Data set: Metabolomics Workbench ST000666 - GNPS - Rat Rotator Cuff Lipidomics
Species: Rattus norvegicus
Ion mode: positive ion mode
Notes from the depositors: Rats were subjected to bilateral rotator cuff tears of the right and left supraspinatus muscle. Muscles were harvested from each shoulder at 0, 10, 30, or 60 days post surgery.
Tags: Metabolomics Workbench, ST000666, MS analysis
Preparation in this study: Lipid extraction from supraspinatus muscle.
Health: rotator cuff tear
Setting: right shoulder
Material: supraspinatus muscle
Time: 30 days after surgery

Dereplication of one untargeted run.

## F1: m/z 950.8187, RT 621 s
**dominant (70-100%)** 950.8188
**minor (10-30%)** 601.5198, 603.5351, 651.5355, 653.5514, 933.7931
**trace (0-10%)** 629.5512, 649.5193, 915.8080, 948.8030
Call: Composition C61H108NO6+; not identified further. Class: Glycerolipids.
Peaks:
- 601.5198 C39H69O4+
- 603.5351 C39H71O4+
- 629.5512 C41H73O4+
- 649.5193 C43H69O4+
- 651.5355 C43H71O4+
- 653.5514 C43H73O4+
- 915.8080 C61H105NO4+•
- 933.7931 C61H105O6+
- 950.8188 precursor

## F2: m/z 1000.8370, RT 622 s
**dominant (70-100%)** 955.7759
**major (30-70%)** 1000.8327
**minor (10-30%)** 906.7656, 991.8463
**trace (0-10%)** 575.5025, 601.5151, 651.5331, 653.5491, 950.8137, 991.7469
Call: C65H110NO6+; most likely C65H106O6 as [M+NH4]+. No structure assigned. Class: Glycerolipids.
Peaks:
- 651.5331 C43H71O4+
- 653.5491 C43H73O4+
- 906.7656 C59H102O6+•
- 950.8137 C61H108NO6+
- 955.7759 C63H103O6+
- 1000.8327 precursor

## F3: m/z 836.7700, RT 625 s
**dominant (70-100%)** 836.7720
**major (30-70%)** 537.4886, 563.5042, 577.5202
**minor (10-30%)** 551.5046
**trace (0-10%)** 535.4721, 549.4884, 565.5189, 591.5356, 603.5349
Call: [M+NH4]+ of TG 49:1, C52H98O6 (rule-based lipid annotation).
Peaks:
- 535.4721 C34H63O4+
- 537.4886 C34H65O4+
- 549.4884 C35H65O4+
- 551.5046 C35H67O4+
- 563.5042 C36H67O4+
- 565.5189 C36H69O4+
- 577.5202 C37H69O4+
- 591.5356 C38H71O4+
- 836.7720 precursor

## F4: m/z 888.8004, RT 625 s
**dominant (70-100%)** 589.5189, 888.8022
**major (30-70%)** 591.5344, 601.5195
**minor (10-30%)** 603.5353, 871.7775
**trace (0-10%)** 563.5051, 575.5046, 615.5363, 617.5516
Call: Lipid: TG 53:3 (C56H102O6, [M+NH4]+).
Peaks:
- 563.5051 C36H67O4+
- 575.5046 C37H67O4+
- 589.5189 C38H69O4+
- 591.5344 C38H71O4+
- 601.5195 C39H69O4+
- 603.5353 C39H71O4+
- 615.5363 C40H71O4+
- 617.5516 C40H73O4+
- 871.7775 C56H103O6+
- 888.8022 precursor

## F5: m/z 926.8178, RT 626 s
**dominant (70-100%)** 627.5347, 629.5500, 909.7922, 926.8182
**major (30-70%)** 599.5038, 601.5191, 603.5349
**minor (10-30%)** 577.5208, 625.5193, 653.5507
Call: Level 3: TG 56:5 | C59H104O6 | [M+NH4]+.
Peaks:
- 577.5208 C37H69O4+
- 599.5038 C39H67O4+
- 601.5191 C39H69O4+
- 603.5349 C39H71O4+
- 625.5193 C41H69O4+
- 627.5347 C41H71O4+
- 629.5500 C41H73O4+
- 653.5507 C43H73O4+
- 909.7922 C59H105O6+
- 926.8182 precursor

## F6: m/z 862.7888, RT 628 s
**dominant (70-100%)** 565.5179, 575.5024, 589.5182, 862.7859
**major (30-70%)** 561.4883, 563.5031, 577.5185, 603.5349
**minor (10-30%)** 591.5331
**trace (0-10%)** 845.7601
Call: Lipid: TG 51:2 (C54H100O6, [M+NH4]+).
Peaks:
- 561.4883 C36H65O4+
- 563.5031 C36H67O4+
- 565.5179 C36H69O4+
- 575.5024 C37H67O4+
- 577.5185 C37H69O4+
- 589.5182 C38H69O4+
- 591.5331 C38H71O4+
- 603.5349 C39H71O4+
- 845.7601 C54H101O6+
- 862.7859 precursor

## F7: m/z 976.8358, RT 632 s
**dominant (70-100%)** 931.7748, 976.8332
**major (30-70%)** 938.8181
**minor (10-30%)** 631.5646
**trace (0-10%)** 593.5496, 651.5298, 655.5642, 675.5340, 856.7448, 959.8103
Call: Composition C63H110NO6+; not identified further. Class: Glycerolipids.
Peaks:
- 593.5496 C38H73O4+
- 631.5646 C41H75O4+
- 655.5642 C43H75O4+
- 675.5340 C45H71O4+
- 856.7448 C54H98NO6+
- 931.7748 C61H103O6+
- 938.8181 C60H108NO6+
- 959.8103 C63H107O6+
- 976.8332 precursor

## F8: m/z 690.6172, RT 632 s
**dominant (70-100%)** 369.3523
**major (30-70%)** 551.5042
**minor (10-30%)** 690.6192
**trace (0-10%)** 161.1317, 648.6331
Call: Composition C47H80NO2+; not identified further. Class: Steroids and steroid derivatives.
Peaks:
- 369.3523 C27H45+
- 551.5042 C38H65NO+•
- 690.6192 precursor

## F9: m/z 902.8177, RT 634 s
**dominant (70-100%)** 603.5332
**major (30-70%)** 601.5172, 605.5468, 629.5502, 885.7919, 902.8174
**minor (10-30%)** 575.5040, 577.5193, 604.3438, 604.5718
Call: [M+NH4]+ of TG 54:3, C57H104O6 (rule-based lipid annotation).
Peaks:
- 575.5040 C37H67O4+
- 577.5193 C37H69O4+
- 601.5172 C39H69O4+
- 603.5332 C39H71O4+
- 629.5502 C41H73O4+
- 885.7919 C57H105O6+
- 902.8174 precursor

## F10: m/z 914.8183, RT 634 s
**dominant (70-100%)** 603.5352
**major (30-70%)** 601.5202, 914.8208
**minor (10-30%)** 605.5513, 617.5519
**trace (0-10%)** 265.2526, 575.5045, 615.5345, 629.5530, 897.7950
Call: [M+NH4]+ of TG 55:4, C58H104O6 (rule-based lipid annotation).
Peaks:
- 265.2526 C18H33O+
- 575.5045 C37H67O4+
- 601.5202 C39H69O4+
- 603.5352 C39H71O4+
- 605.5513 C39H73O4+
- 615.5345 C40H71O4+
- 617.5519 C40H73O4+
- 629.5530 C41H73O4+
- 897.7950 C58H105O6+
- 914.8208 precursor

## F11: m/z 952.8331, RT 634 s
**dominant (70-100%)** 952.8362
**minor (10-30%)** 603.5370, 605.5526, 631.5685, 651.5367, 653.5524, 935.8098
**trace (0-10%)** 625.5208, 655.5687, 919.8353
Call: Composition C61H110NO6+; not identified further. Class: Glycerolipids.
Peaks:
- 603.5370 C39H71O4+
- 605.5526 C39H73O4+
- 625.5208 C41H69O4+
- 631.5685 C41H75O4+
- 651.5367 C43H71O4+
- 653.5524 C43H73O4+
- 655.5687 C43H75O4+
- 935.8098 C61H107O6+
- 952.8362 precursor

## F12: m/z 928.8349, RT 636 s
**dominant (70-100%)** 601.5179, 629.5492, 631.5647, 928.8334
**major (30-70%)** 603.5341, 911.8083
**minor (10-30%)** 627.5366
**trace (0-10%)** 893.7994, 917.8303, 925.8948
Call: [M+NH4]+ of TG 56:4, C59H106O6 (rule-based lipid annotation).
Peaks:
- 601.5179 C39H69O4+
- 603.5341 C39H71O4+
- 627.5366 C41H71O4+
- 629.5492 C41H73O4+
- 631.5647 C41H75O4+
- 893.7994 C59H105O5+
- 911.8083 C59H107O6+
- 928.8334 precursor

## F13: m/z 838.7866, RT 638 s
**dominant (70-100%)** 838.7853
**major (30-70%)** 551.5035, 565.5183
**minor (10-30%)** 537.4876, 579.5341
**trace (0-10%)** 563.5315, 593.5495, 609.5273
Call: Lipid: TG 49:0 (C52H100O6, [M+NH4]+).
Peaks:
- 537.4876 C34H65O4+
- 551.5035 C35H67O4+
- 565.5183 C36H69O4+
- 579.5341 C37H71O4+
- 838.7853 precursor

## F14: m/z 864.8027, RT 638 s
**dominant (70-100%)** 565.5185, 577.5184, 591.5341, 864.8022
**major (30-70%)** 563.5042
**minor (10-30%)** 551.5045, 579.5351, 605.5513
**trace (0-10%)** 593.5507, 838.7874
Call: Lipid: TG 51:1 (C54H102O6, [M+NH4]+). Sum composition; the individual chains are not resolved.
Peaks:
- 551.5045 C35H67O4+
- 563.5042 C36H67O4+
- 565.5185 C36H69O4+
- 577.5184 C37H69O4+
- 579.5351 C37H71O4+
- 591.5341 C38H71O4+
- 593.5507 C38H73O4+
- 605.5513 C39H73O4+
- 838.7874 C52H104NO6+
- 864.8022 precursor

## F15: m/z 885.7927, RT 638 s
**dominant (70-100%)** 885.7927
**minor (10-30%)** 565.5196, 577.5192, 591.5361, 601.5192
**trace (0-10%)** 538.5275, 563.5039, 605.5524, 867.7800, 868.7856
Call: C57H105O6+; most likely C57H104O6 as [M+H]+. No structure assigned. Class: Glycerolipids.
Peaks:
- 563.5039 C36H67O4+
- 565.5196 C36H69O4+
- 577.5192 C37H69O4+
- 591.5361 C38H71O4+
- 601.5192 C39H69O4+
- 605.5524 C39H73O4+
- 867.7800 C57H103O5+
- 868.7856 C57H104O5+•
- 885.7927 precursor

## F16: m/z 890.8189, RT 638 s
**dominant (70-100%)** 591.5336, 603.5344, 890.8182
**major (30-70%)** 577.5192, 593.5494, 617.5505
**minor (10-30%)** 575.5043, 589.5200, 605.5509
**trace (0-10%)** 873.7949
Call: Lipid: TG 53:2 (C56H104O6, [M+NH4]+).
Peaks:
- 575.5043 C37H67O4+
- 577.5192 C37H69O4+
- 589.5200 C38H69O4+
- 591.5336 C38H71O4+
- 593.5494 C38H73O4+
- 603.5344 C39H71O4+
- 605.5509 C39H73O4+
- 617.5505 C40H73O4+
- 873.7949 C56H105O6+
- 890.8182 precursor

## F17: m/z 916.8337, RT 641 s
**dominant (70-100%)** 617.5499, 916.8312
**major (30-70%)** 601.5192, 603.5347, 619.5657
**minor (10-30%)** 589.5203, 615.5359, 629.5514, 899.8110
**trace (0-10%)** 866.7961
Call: Lipid: TG 55:3 (C58H106O6, [M+NH4]+). Only the total of carbons and double bonds is known.
Peaks:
- 589.5203 C38H69O4+
- 601.5192 C39H69O4+
- 603.5347 C39H71O4+
- 615.5359 C40H71O4+
- 617.5499 C40H73O4+
- 619.5657 C40H75O4+
- 629.5514 C41H73O4+
- 866.7961 C57H104NO4+
- 899.8110 C58H107O6+
- 916.8312 precursor

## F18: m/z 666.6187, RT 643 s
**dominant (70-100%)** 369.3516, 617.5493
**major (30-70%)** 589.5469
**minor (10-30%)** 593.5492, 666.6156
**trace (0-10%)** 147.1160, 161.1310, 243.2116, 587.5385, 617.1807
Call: Level 3: CE 18:2 | C45H76O2 | [M+NH4]+. The chain is known only by its carbons and double bonds.
Peaks:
- 369.3516 C27H45+
- 666.6156 precursor

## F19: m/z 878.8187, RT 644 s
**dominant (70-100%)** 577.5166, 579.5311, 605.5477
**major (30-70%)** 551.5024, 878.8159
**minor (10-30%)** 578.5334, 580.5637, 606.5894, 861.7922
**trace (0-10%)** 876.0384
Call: [M+NH4]+ of TG 52:1, C55H104O6 (rule-based lipid annotation).
Peaks:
- 551.5024 C35H67O4+
- 861.7922 C55H105O6+
- 878.8159 precursor

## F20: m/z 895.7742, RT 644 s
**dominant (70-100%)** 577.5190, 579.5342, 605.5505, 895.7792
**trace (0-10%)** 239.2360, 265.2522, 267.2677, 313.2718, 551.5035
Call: C56H104NaO6+; most likely C56H104O6 as [M+Na]+. No structure assigned. Class: Glycerolipids.
Peaks:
- 239.2360 C16H31O+
- 265.2522 C18H33O+
- 895.7792 precursor

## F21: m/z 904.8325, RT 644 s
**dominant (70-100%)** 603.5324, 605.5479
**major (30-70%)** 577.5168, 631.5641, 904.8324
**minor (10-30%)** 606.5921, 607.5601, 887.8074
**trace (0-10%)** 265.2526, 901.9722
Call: triacylglycerol; TG 54:2; C57H106O6; [M+NH4]+.
Peaks:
- 265.2526 C18H33O+
- 577.5168 C37H69O4+
- 603.5324 C39H71O4+
- 631.5641 C41H75O4+
- 887.8074 C57H107O6+
- 904.8324 precursor

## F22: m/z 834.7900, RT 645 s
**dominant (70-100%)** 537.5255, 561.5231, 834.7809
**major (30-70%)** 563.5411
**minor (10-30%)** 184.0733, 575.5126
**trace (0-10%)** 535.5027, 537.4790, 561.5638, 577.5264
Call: C53H100O5, [M+NH4]+: TG O-50:2 or an isomer (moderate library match). Class: ether triacylglycerol.
Peaks:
- 537.5255 C35H69O3+
- 561.5231 C37H69O3+
- 563.5411 C37H71O3+

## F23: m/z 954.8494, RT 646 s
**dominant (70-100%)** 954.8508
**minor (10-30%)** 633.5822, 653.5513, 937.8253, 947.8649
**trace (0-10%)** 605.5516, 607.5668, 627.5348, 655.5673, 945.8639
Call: triacylglycerol; TG 58:5; C61H108O6; [M+NH4]+.
Peaks:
- 605.5516 C39H73O4+
- 607.5668 C39H75O4+
- 627.5348 C41H71O4+
- 633.5822 C41H77O4+
- 653.5513 C43H73O4+
- 655.5673 C43H75O4+
- 937.8253 C61H109O6+
- 954.8508 precursor

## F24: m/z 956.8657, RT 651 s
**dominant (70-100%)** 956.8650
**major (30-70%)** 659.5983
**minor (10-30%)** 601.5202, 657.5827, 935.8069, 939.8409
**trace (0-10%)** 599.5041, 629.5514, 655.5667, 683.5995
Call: [M+NH4]+ of TG 58:4, C61H110O6 (rule-based lipid annotation).
Peaks:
- 599.5041 C39H67O4+
- 601.5202 C39H69O4+
- 629.5514 C41H73O4+
- 655.5667 C43H75O4+
- 657.5827 C43H77O4+
- 659.5983 C43H79O4+
- 683.5995 C45H79O4+
- 939.8409 C61H111O6+
- 956.8650 precursor

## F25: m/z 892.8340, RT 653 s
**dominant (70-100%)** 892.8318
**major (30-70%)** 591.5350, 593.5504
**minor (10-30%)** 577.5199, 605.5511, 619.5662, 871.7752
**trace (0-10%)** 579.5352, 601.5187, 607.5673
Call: triacylglycerol; TG 53:1; C56H106O6; [M+NH4]+.
Peaks:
- 577.5199 C37H69O4+
- 579.5352 C37H71O4+
- 591.5350 C38H71O4+
- 593.5504 C38H73O4+
- 605.5511 C39H73O4+
- 607.5673 C39H75O4+
- 619.5662 C40H75O4+
- 892.8318 precursor

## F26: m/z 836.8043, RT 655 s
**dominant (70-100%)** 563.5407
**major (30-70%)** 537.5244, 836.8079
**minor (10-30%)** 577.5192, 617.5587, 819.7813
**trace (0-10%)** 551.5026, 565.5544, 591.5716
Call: Best ion formula, uncertain: C53H106NO5+.
Peaks:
- 537.5244 C35H69O3+
- 551.5026 C35H67O4+
- 563.5407 C37H71O3+
- 565.5544 C37H73O3+
- 819.7813 C53H103O5+
- 836.8079 precursor

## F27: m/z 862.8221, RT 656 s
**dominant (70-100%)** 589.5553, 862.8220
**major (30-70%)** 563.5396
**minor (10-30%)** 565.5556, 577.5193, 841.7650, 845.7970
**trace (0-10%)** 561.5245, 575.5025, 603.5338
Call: Level 3: C55H104O5 | [M+NH4]+ | TG O-52:2 or isomer.
Peaks:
- 561.5245 C37H69O3+
- 565.5556 C37H73O3+
- 589.5553 C39H73O3+
- 845.7970 C55H105O5+
- 862.8220 precursor

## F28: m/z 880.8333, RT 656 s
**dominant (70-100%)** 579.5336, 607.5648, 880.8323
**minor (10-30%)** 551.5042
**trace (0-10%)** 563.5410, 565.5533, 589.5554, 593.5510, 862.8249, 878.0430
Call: [M+NH4]+ of TG 52:0, C55H106O6 (rule-based lipid annotation).
Peaks:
- 551.5042 C35H67O4+
- 579.5336 C37H71O4+
- 607.5648 C39H75O4+
- 880.8323 precursor

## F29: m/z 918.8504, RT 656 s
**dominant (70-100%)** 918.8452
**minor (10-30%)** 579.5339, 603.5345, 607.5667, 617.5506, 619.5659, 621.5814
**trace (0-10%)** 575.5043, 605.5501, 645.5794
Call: Level 3: TG 55:2 | C58H108O6 | [M+NH4]+.
Peaks:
- 575.5043 C37H67O4+
- 579.5339 C37H71O4+
- 603.5345 C39H71O4+
- 605.5501 C39H73O4+
- 607.5667 C39H75O4+
- 617.5506 C40H73O4+
- 619.5659 C40H75O4+
- 621.5814 C40H77O4+
- 645.5794 C42H77O4+
- 918.8452 precursor

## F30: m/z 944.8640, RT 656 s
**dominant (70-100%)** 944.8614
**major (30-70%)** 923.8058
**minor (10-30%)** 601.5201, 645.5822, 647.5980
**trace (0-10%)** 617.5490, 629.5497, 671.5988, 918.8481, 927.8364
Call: Level 3: TG 57:3 | C60H110O6 | [M+NH4]+.
Peaks:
- 601.5201 C39H69O4+
- 617.5490 C40H73O4+
- 629.5497 C41H73O4+
- 645.5822 C42H77O4+
- 647.5980 C42H79O4+
- 671.5988 C44H79O4+
- 918.8481 C58H112NO6+
- 927.8364 C60H111O6+
- 944.8614 precursor

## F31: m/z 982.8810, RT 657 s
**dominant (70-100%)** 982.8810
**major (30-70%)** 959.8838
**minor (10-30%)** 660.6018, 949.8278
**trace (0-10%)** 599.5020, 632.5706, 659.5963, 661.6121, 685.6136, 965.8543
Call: [M+NH4]+ of TG 60:5, C63H112O6 (rule-based lipid annotation).
Peaks:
- 599.5020 C39H67O4+
- 659.5963 C43H79O4+
- 661.6121 C43H81O4+
- 685.6136 C45H81O4+
- 965.8543 C63H113O6+
- 982.8810 precursor

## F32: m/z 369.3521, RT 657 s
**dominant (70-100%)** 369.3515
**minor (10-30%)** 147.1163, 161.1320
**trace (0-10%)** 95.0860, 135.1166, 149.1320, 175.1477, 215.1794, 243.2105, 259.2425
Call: Composition C27H45+; not identified further. Class: Steroids and steroid derivatives.
Peaks:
- 95.0860 C7H11+
- 135.1166 C10H15+
- 147.1163 C11H15+
- 149.1320 C11H17+
- 161.1320 C12H17+
- 175.1477 C13H19+
- 215.1794 C16H23+
- 243.2105 C18H27+
- 259.2425 C19H31+
- 369.3515 precursor

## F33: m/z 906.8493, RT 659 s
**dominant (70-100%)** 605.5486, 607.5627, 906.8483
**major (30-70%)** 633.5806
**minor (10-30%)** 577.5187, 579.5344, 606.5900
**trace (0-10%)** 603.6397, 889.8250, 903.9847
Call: Level 3: TG 54:1 | C57H108O6 | [M+NH4]+.
Peaks:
- 577.5187 C37H69O4+
- 579.5344 C37H71O4+
- 605.5486 C39H73O4+
- 633.5806 C41H77O4+
- 889.8250 C57H109O6+
- 906.8483 precursor

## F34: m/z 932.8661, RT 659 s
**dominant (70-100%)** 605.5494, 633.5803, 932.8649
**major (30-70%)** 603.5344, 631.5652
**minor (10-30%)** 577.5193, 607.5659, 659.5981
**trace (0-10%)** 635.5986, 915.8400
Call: Level 3: TG 56:2 | C59H110O6 | [M+NH4]+.
Peaks:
- 577.5193 C37H69O4+
- 603.5344 C39H71O4+
- 605.5494 C39H73O4+
- 607.5659 C39H75O4+
- 631.5652 C41H75O4+
- 633.5803 C41H77O4+
- 635.5986 C41H79O4+
- 659.5981 C43H79O4+
- 915.8400 C59H111O6+
- 932.8649 precursor

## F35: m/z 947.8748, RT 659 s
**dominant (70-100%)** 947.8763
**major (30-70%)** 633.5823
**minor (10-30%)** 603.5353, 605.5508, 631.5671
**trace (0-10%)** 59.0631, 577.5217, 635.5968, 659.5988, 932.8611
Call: Composition C59H115N2O6+; not identified further. Another ion of the same compound would help confirm this.
Peaks:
- 577.5217 C37H69O4+
- 603.5353 C39H71O4+
- 631.5671 C41H75O4+
- 635.5968 C41H79O4+
- 659.5988 C43H79O4+
- 947.8763 precursor

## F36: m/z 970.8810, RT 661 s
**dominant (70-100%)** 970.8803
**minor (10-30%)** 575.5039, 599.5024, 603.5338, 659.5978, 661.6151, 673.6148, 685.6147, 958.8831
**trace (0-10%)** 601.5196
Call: Composition C62H116NO6+; not identified further. Class: Glycerolipids.
Peaks:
- 575.5039 C37H67O4+
- 599.5024 C39H67O4+
- 601.5196 C39H69O4+
- 603.5338 C39H71O4+
- 659.5978 C43H79O4+
- 661.6151 C43H81O4+
- 673.6148 C44H81O4+
- 685.6147 C45H81O4+
- 970.8803 precursor

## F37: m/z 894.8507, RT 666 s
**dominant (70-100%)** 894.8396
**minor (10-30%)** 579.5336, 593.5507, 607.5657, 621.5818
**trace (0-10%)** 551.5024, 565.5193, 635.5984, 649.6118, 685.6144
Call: [M+NH4]+ of TG 53:0, C56H108O6 (rule-based lipid annotation).
Peaks:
- 551.5024 C35H67O4+
- 565.5193 C36H69O4+
- 579.5336 C37H71O4+
- 593.5507 C38H73O4+
- 607.5657 C39H75O4+
- 621.5818 C40H77O4+
- 635.5984 C41H79O4+
- 649.6118 C42H81O4+
- 894.8396 precursor

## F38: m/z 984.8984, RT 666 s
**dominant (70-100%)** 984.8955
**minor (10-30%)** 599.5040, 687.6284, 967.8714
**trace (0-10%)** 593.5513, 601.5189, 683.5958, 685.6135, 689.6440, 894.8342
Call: triacylglycerol; TG 60:4; C63H114O6; [M+NH4]+.
Peaks:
- 593.5513 C38H73O4+
- 599.5040 C39H67O4+
- 601.5189 C39H69O4+
- 683.5958 C45H79O4+
- 685.6135 C45H81O4+
- 687.6284 C45H83O4+
- 689.6440 C45H85O4+
- 967.8714 C63H115O6+
- 984.8955 precursor
